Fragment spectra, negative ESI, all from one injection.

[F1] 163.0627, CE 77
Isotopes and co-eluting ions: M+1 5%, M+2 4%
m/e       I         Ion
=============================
41.0147   429
61.9885   334
82.0414   351       C3H4N3- loss of C4H3NO
120.0566  326       C6H6N3- loss of HNCO
121.0524  999       C5H5N4- loss of C2H2O
163.0633  289       precursor
-> Tentative composition C7H7N4O-. (p = 0.89). Retention 1183 s.

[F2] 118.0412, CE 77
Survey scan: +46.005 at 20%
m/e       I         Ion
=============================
40.9660   203
40.9790   255
50.0037   243       C3N- loss of C3H4N2
64.0195   527       C4H2N- loss of C2H2N2
65.0148   461       C3HN2- loss of C3H3N
77.0147   337       C4HN2- loss of C2H3N
91.0306   474       C5H3N2- loss of HCN
100.9257  503
118.0415  999       precursor
-> Likely formula C6H5N3 ([M-H]-, ion C6H4N3-). (p = 0.96). Retention 1183 s.
Candidates for C6H5N3 [M-H]-, with the chance of each: 5H-pyrrolo[2,3-b]pyrazine, c1cnc2[nH]ccc2n1, p=0.07; propane-1,1,3-tricarbonitrile, N#CCCC(C#N)C#N, p=0.05; Pyrazolopyrimidine, c1cnc2ccnn2c1, p=0.03; something else, p=0.85

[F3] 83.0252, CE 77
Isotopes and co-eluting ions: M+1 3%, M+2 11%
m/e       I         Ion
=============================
40.0192   78        C2H2N- loss of HNCO
41.0146   258
41.9986   147       CNO- loss of C2H3N
68.0016   40        C2N2O-•
83.0252   999       precursor
-> The ion is C3H3N2O-. (p = 1.00). Retention 1184 s.

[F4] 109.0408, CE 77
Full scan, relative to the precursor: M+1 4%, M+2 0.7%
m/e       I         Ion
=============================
40.0193   73        C2H2N- loss of C3H3NO
41.9987   87        CNO- loss of C4H5N
50.0038   119       C3N- loss of C2H5NO
58.0300   137
65.0147   62        C3HN2- loss of C2H4O
67.0303   999       C3H3N2- loss of C2H2O
68.0144   50        C3H2NO- loss of C2H3N
82.0300   247       C4H4NO- loss of HCN
109.0410  638       precursor
-> Likely formula C5H6N2O ([M-H]-, ion C5H5N2O-). (p = 0.99). Retention 1184 s.
Candidates for C5H6N2O [M-H]-, with the chance of each: N-[(Z)-2-cyanoethenyl]acetamide, CC(=O)NC=CC#N, p=0.30; N-(1-cyanoethenyl)acetamide, C=C(C#N)NC(C)=O, p=0.08; something else, p=0.62

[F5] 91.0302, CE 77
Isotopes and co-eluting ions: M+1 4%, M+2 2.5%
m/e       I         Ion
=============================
40.0194   113
50.0037   385       C3N- loss of C2H3N
64.0069   119       C3N2-•
64.0196   159       C4H2N- loss of HCN
91.0303   999       precursor
-> The ion is C5H3N2-. (p = 1.00). Retention 1184 s.

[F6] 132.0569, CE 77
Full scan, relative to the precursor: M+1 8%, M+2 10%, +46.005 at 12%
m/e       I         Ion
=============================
40.0194   183       C2H2N- loss of C5H4N2
41.0145   170
50.0038   152       C3N- loss of C4H6N2
65.0149   450       C3HN2- loss of C4H5N
67.0302   614       C3H3N2- loss of C4H3N
81.0459   178
90.0212   111
91.0303   731       C5H3N2- loss of C2H3N
105.0462  225       C6H5N2- loss of HCN
111.1084  105
125.8408  116
132.0568  999       precursor
-> The ion is C7H6N3-. (p = 1.00). Retention 1184 s.

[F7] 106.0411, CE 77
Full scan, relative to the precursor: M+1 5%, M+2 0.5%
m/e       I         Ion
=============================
41.0146   387
64.0193   69        C4H2N- loss of CH2N2
65.0146   85        C3HN2- loss of C2H3N
106.0413  999       precursor
-> Likely formula C5H5N3 ([M-H]-, ion C5H4N3-). (p = 0.90). Retention 1184 s.

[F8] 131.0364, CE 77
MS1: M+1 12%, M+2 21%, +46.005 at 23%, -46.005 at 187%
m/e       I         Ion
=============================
64.0066   202       C3N2-•
65.0146   395       C3HN2- loss of C3H2N2
89.0148   349
90.0098   199       C4N3- loss of C2H3N
104.0259  102
131.0363  999       precursor
-> The ion is C6H3N4-. Likely class: Organonitrogen compounds. (p = 1.00). Retention 1185 s.

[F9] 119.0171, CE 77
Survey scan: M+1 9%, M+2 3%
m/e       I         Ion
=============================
42.9263   32
59.9672   82
60.9751   120       CHOS- loss of C3H6O
65.0143   29
76.9701   719       CHO2S- loss of C3H6
92.0142   33
101.0065  87        C4H5OS- loss of H2O
101.9242  35
119.0171  999       precursor
-> Tentative composition C4H7O2S-. Likely class: Sulfonyls. (p = 0.51). Retention 1185 s.

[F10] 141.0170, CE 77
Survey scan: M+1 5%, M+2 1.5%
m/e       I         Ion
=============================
59.0139   999       C2H3O2- loss of C2H3NaO2
-> The ion is C4H6NaO4-. This ion alone may not settle the call. (p = 0.92). Retention 1186 s.

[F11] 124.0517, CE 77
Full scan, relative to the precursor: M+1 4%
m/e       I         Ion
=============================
41.0146   999
41.9986   171       CNO- loss of C4H6N2
65.0146   95        C3HN2- loss of C2H5NO
65.0792   70
66.0097   94
82.0301   213       C4H4NO- loss of CH2N2
82.0411   543       C3H4N3- loss of C2H2O
124.0520  279       precursor
-> The ion is C5H6N3O-. (p = 1.00). Retention 1186 s.

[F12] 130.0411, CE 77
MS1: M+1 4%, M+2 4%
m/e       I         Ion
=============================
64.0070   67        C3N2-•
65.0145   463       C3HN2- loss of C4H3N
89.0147   70
103.0305  100
130.0412  999       precursor
-> Likely formula C7H5N3 ([M-H]-, ion C7H4N3-). (p = 0.97). Retention 1186 s.
Candidates for C7H5N3 [M-H]-, with the chance of each: (4-iminocyclohexa-2,5-dien-1-ylidene)cyanamide, N#CN=C1C=CC(=N)C=C1, p=0.09; 2-methylprop-1-ene-1,1,3-tricarbonitrile, CC(CC#N)=C(C#N)C#N, p=0.09; Cc1[nH]c(C#N)cc1C#N (in silico), p=0.04; something else, p=0.78

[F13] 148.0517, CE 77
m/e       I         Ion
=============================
41.9280   291
65.0147   528       C3HN2- loss of C4H5NO
106.0416  482       C5H4N3- loss of C2H2O
117.1559  299
148.0518  999       precursor
-> Likely formula C7H7N3O ([M-H]-, ion C7H6N3O-). (p = 0.90). Retention 1187 s.
Candidates for C7H7N3O [M-H]-, with the chance of each: 1-(5H-imidazo[1,2-b]pyrazol-6-yl)ethanone, CC(=O)c1cc2nccn2[nH]1, p=0.13; 7-methyl-8H-imidazo[1,2-a]pyrimidin-5-one, Cc1cc(=O)n2ccnc2[nH]1, p=0.05; 1-imidazo[1,2-b]pyrazol-5-ylethanone, CC(=O)n1ccc2nccn21, p=0.05; something else, p=0.77

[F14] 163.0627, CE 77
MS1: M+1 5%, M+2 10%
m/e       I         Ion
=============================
41.0146   249
82.0413   283       C3H4N3- loss of C4H3NO
120.9849  175
121.0419  293
121.0526  999       C5H5N4- loss of C2H2O
136.0515  176       C6H6N3O- loss of HCN
-> The ion is C7H7N4O-. (p = 1.00). Retention 1187 s.

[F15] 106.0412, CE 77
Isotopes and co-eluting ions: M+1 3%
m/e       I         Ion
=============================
41.0146   999
64.0193   113       C4H2N- loss of CH2N2
65.0146   159       C3HN2- loss of C2H3N
106.0413  920       precursor
-> The ion is C5H4N3-. (p = 1.00). Retention 1188 s.

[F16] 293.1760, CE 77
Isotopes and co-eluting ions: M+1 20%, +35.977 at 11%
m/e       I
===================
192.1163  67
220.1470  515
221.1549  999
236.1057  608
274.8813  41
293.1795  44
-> No annotation. Retention 1188 s.

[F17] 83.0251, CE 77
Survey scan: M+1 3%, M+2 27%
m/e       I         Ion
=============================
40.0067   85
40.0193   108       C2H2N- loss of HNCO
41.0146   524
41.9986   177       CNO- loss of C2H3N
68.0018   107       C2N2O-•
80.9420   25
83.0252   999       precursor
-> The ion is C3H3N2O-. (p = 1.00). Retention 1188 s.

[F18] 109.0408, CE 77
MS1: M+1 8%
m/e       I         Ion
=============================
40.0194   150       C2H2N- loss of C3H3NO
41.9986   275       CNO- loss of C4H5N
50.0036   190       C3N- loss of C2H5NO
58.0300   72
65.0149   111       C3HN2- loss of C2H4O
67.0303   999       C3H3N2- loss of C2H2O
82.0298   245       C4H4NO- loss of HCN
109.0410  942       precursor
-> Likely formula C5H6N2O ([M-H]-, ion C5H5N2O-). (p = 0.99). Retention 1188 s.
Candidates for C5H6N2O [M-H]-, with the chance of each: N-[(Z)-2-cyanoethenyl]acetamide, CC(=O)NC=CC#N, p=0.30; N-(1-cyanoethenyl)acetamide, C=C(C#N)NC(C)=O, p=0.08; something else, p=0.62

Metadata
Acquired on: Thermo Orbitrap Exploris 240
Sample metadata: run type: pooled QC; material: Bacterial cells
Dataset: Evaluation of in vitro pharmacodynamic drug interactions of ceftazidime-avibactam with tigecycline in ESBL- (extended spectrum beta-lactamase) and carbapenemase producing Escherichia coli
